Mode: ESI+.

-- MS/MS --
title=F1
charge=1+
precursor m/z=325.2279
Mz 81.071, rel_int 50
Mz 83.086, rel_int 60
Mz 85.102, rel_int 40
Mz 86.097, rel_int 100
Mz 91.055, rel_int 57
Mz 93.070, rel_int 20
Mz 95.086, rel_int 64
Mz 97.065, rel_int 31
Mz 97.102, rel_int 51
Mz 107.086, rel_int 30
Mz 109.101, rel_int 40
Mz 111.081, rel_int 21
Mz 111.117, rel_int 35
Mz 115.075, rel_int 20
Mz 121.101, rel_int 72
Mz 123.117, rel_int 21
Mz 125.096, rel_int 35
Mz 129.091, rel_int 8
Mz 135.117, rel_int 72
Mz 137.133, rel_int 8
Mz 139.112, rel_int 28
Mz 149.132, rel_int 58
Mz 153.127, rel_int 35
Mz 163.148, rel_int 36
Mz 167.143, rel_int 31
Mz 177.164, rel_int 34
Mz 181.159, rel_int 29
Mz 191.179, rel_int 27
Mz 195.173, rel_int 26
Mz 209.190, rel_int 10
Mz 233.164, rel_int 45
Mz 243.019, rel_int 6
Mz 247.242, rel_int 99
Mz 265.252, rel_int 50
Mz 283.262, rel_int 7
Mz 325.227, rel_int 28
[M]+ of C21H29N2O: Denatonium, CC[N+](CC)(CC(=O)Nc1c(C)cccc1C)Cc1ccccc1, or an isomer much like it. Retention time: 43.3 min.
Chance of each structure for C21H29N2O [M]+: Denatonium, CC[N+](CC)(CC(=O)Nc1c(C)cccc1C)Cc1ccccc1 0.40 | other 0.60
Peaks: 325.227 = C21H29N2O+ (precursor) | 209.190 = C14H25O+ | 181.159 = C12H21O+ | 177.164 = C13H21+ | 163.148 = C12H19+ | 153.127 = C10H17O+ | 149.132 = C11H17+ | 139.112 = C9H15O+ | 137.133 = C10H17+ | 135.117 = C10H15+ | 125.096 = C8H13O+ | 123.117 = C9H15+ | 121.101 = C9H13+ | 111.117 = C8H15+ | 111.081 = C7H11O+ | 109.101 = C8H13+ | 107.086 = C8H11+ | 97.102 = C7H13+ | 97.065 = C6H9O+ | 95.086 = C7H11+ | 93.070 = C7H9+ | 91.055 = C7H7+ | 86.097 = C5H12N+ | 85.102 = C6H13+ | 83.086 = C6H11+ | 81.071 = C6H9+

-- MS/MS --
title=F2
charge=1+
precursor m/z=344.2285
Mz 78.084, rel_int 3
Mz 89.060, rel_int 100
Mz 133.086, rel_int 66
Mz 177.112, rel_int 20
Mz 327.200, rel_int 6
heptaethylene glycol, OCCOCCOCCOCCOCCOCCOCCO; C14H30O8, [M+NH4]+. No standard was run. Class: Organooxygen compounds. Retention time: 43.4 min.
Chance of each structure for C14H30O8 [M+NH4]+: heptaethylene glycol, OCCOCCOCCOCCOCCOCCOCCO 0.95 | other 0.05
Peaks: 177.112 = C8H17O4+ | 133.086 = C6H13O3+ | 89.060 = C4H9O2+

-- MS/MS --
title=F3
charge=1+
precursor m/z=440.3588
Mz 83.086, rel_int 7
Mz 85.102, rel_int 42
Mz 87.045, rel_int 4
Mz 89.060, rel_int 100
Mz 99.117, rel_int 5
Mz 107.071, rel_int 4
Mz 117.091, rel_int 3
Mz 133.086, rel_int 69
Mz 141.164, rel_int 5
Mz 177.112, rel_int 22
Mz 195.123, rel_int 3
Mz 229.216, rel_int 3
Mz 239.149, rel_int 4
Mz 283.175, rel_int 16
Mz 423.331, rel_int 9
Likely formula C22H46O7 ([M+NH4]+, ion C22H50NO7+). Class: Organooxygen compounds. Retention time: 43.5 min.
Chance of each structure for C22H46O7 [M+NH4]+: CCCCCCCCCCOCCOCCOCCOCCOCCOCCO 0.45 | CC(C)CCCCCCCOCCOCCOCCOCCOCCOCCO 0.06 | other 0.49
Peaks: 239.149 = C10H23O6+ | 177.112 = C8H17O4+ | 141.164 = C10H21+ | 133.086 = C6H13O3+ | 99.117 = C7H15+ | 89.060 = C4H9O2+ | 87.045 = C4H7O2+ | 85.102 = C6H13+ | 83.086 = C6H11+

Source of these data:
Species: Homo sapiens
MS platform: Exactive (Thermo Scientific)
Preparation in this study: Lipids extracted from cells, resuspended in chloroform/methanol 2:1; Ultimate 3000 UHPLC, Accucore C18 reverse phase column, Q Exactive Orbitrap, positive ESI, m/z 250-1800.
Sample metadata: extract: chloroform/methanol; material: hepatoma cells; treatment: untreated control; strain: HepG2
Project: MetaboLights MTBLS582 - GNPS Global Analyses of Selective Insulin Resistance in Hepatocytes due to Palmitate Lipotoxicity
Keywords: Homo sapiens
Accession: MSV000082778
